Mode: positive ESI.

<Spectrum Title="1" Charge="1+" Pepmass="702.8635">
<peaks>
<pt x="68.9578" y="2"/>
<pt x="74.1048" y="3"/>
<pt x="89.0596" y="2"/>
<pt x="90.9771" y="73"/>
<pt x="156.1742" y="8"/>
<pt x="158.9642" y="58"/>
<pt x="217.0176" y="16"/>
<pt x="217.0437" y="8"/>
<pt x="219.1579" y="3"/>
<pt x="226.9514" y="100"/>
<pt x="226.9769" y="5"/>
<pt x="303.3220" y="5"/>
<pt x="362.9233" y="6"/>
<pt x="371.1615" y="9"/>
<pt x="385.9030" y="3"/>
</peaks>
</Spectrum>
No annotation. Retention 819 s.

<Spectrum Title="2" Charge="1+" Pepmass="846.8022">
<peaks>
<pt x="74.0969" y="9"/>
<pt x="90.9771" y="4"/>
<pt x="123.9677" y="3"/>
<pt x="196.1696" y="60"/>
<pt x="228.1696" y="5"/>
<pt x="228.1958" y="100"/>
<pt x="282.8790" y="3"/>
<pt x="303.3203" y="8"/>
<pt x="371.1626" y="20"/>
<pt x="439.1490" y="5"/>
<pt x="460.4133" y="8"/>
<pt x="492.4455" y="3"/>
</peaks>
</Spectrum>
Unassigned. Retention 827 s.

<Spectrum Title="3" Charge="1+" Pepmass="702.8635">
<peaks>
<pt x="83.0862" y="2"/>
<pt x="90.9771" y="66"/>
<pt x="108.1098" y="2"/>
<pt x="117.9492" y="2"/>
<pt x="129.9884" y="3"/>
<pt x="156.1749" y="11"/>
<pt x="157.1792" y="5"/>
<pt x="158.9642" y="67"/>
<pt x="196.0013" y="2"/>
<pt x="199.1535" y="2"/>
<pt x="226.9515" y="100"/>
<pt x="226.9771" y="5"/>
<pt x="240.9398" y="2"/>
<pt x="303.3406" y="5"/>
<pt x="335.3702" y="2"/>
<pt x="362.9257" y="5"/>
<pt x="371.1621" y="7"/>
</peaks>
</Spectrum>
No annotation. Retention 831 s.

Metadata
Source given for the study: environmental samples
MS platform: Q Exactive
Study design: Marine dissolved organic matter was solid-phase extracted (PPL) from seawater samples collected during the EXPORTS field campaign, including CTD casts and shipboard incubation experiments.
Sample: setting: shipboard incubation experiment; material: seawater dissolved organic matter (PPL extract); depth: 50m; method: LC-MS/MS positive mode, Q Exactive
Study: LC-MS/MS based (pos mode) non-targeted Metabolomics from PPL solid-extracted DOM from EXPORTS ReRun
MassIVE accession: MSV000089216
